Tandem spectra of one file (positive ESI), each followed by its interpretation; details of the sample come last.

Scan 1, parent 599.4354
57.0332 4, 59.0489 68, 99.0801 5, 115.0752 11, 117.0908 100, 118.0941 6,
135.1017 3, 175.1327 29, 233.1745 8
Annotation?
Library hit: PPG (10); C30H62O11; [M+H]+; CC(O)COC(C)COC(C)COC(C)COC(C)COC(C)COC(C)COC(C)COC(C)COC(C)CO. Class: Organooxygen compounds. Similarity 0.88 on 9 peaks. Eluted at 7.4 min.
Assigned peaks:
  233.1745 = C12H25O4+
  175.1327 = C9H19O3+
  117.0908 = C6H13O2+
  115.0752 = C6H11O2+
  99.0801 = C6H11O+
  59.0489 = C3H7O+
  57.0332 = C3H5O+

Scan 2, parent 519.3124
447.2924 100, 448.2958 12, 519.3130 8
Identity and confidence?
Ion C24H48NaO10+, likely [M+Na]+ of C24H48O10; structure open. Likely class: Carboxylic acids and derivatives. Eluted at 6.4 min.
Chance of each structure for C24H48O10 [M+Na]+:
  CCCCCCCOCCOCCOCCOCCOCCOCCOCCOCCC(=O)O (0.22)
  CC(O)COC(C)COC(C)COC(C)COC(C)COC(C)COC(C)COCCC(=O)O (0.09)
  other (0.69)

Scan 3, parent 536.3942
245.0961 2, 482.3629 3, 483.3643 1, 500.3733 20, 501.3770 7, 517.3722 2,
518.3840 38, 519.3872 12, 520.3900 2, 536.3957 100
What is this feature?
Composition C31H54NO6+; not identified further. Eluted at 6.5 min.
Assigned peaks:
  536.3957 = C31H54NO6+ precursor
  518.3840 = C31H52NO5+ loss of H2O
  500.3733 = C31H50NO4+ loss of 2 H2O
  482.3629 = C31H48NO3+ loss of 3 H2O
  245.0961 = C18H13O+

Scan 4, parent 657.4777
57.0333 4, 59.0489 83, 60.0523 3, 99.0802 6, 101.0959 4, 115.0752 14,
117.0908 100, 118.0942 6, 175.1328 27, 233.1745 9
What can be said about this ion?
C33H68O12, seen as [M+H]+; assigned to PPG (11), CC(O)COC(C)COC(C)COC(C)COC(C)COC(C)COC(C)COC(C)COC(C)COC(C)COC(C)CO. Likely class: Organooxygen compounds. Eluted at 8.1 min.
Assigned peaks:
  233.1745 = C12H25O4+
  175.1328 = C9H19O3+
  117.0908 = C6H13O2+
  115.0752 = C6H11O2+
  99.0802 = C6H11O+
  59.0489 = C3H7O+
  57.0333 = C3H5O+
Chance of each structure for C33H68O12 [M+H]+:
  PPG (11), CC(O)COC(C)COC(C)COC(C)COC(C)COC(C)COC(C)COC(C)COC(C)COC(C)COC(C)CO (0.91)
  other (0.09)

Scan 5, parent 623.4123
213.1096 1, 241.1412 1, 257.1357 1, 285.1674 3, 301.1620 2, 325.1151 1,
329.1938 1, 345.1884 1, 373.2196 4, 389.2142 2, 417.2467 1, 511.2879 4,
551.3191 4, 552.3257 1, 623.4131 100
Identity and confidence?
Ion C33H60NaO9+, likely [M+Na]+ of C33H60O9; structure open. Likely class: Benzene and substituted derivatives. Eluted at 9.4 min.
Assigned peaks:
  623.4131 = C33H60NaO9+ precursor
  552.3257 = C28H49NaO9+•
  551.3191 = C28H48NaO9+ loss of C5H12
  511.2879 = C25H44NaO9+
  389.2142 = C17H34NaO8+
  301.1620 = C13H26NaO6+
  285.1674 = C13H26NaO5+
  257.1357 = C11H22NaO5+
  241.1412 = C11H22NaO4+
  213.1096 = C9H18NaO4+
Chance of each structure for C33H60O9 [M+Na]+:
  CCCOCCOCCOCCOCCOCCOCCOCCOCCOc1ccc(C(C)(C)CC(C)(C)C)cc1 (in silico) (0.10)
  CC(C)OCCOCCOCCOCCOCCOCCOCCOCCOc1ccc(C(C)(C)CC(C)(C)C)cc1 (in silico) (0.05)
  other (0.85)

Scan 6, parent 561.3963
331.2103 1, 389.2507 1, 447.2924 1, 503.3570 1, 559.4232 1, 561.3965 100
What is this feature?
Composition C28H58NaO9+; not identified further. Eluted at 9.2 min.
Assigned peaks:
  561.3965 = C28H58NaO9+ precursor
  447.2924 = C21H44NaO8+
  389.2507 = C18H38NaO7+
Chance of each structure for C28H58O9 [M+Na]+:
  Octaethylene glycol monododecyl ether, CCCCCCCCCCCCOCCOCCOCCOCCOCCOCCOCCOCCO (0.15)
  other (0.85)

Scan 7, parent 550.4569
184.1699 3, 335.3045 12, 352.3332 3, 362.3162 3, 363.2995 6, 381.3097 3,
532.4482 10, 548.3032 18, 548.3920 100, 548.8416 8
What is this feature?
Unknown. Eluted at 8.9 min.

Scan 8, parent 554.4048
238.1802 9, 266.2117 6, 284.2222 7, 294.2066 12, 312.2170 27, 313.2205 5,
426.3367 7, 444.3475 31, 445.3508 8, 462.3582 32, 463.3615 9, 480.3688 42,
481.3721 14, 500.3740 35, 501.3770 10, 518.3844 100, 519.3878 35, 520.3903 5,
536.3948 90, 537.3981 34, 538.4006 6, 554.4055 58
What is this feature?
Ion C31H56NO7+, likely [M+H]+ of C31H55NO7; structure open. Eluted at 5.7 min.
Assigned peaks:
  554.4055 = C31H56NO7+ precursor
  536.3948 = C31H54NO6+ loss of H2O
  518.3844 = C31H52NO5+ loss of 2 H2O
  500.3740 = C31H50NO4+ loss of 3 H2O
  480.3688 = C28H50NO5+ loss of C3H6O2
  462.3582 = C28H48NO4+ loss of C3H8O3
  444.3475 = C28H46NO3+
  426.3367 = C28H44NO2+
  312.2170 = C17H30NO4+
  294.2066 = C17H28NO3+
  284.2222 = C16H30NO3+
  266.2117 = C16H28NO2+
  238.1802 = C14H24NO2+

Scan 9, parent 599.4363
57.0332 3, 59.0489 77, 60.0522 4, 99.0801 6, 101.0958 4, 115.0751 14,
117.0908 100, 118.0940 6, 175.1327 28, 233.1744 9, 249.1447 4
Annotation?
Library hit: PPG (10); C30H62O11; [M+H]+; CC(COC(C)COC(C)COC(C)COC(C)COC(C)COC(C)COC(C)COC(C)CO)OCC(C)O. Compound class: Organic oxygen compounds / Organooxygen compounds. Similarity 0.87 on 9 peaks. Eluted at 7.5 min.
Assigned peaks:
  233.1744 = C12H25O4+
  175.1327 = C9H19O3+
  117.0908 = C6H13O2+
  115.0751 = C6H11O2+
  101.0958 = C6H13O+
  99.0801 = C6H11O+
  59.0489 = C3H7O+
  57.0332 = C3H5O+

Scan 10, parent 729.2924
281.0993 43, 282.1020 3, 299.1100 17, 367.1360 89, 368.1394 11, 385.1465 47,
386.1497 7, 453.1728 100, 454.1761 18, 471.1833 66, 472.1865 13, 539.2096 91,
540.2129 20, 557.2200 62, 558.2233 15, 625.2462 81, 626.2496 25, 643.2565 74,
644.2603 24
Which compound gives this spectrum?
Ion C32H50NaO17+, likely [M+Na]+ of C32H50O17; structure open. Likely class: Carboxylic acids and derivatives. Eluted at 7.6 min.
Assigned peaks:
  385.1465 = C16H26NaO9+
  367.1360 = C16H24NaO8+
  299.1100 = C12H20NaO7+
  281.0993 = C12H18NaO6+
Chance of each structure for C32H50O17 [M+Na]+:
  CC(O)CC(=O)OC(C)CC(=O)OC(C)CC(=O)OC(C)CC(=O)OC(C)CC(=O)OC(C)CC(=O)OC(C)CC(=O)OC(C)CC(=O)O (in silico) (0.23)
  other (0.77)

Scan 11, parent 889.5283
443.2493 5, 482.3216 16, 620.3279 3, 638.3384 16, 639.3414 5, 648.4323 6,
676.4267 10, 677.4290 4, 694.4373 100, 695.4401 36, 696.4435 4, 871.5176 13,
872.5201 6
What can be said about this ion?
Composition C45H73N6O12+; not identified further. Eluted at 7.5 min.
Assigned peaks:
  871.5176 = C45H71N6O11+ loss of H2O
  694.4373 = C35H60N5O9+
  638.3384 = C30H48N5O10+
  482.3216 = C25H44N3O6+

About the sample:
Acquired on: LTQ Orbitrap Elite
This injection: method: HCD 25 fragmentation; run type: blank
Project: Non-targted LC-MS/MS of Ostreopsis exometabolome from culture PPL extracts and PLTX standard
Tags: Ostreopsis, DOM, exometabolome
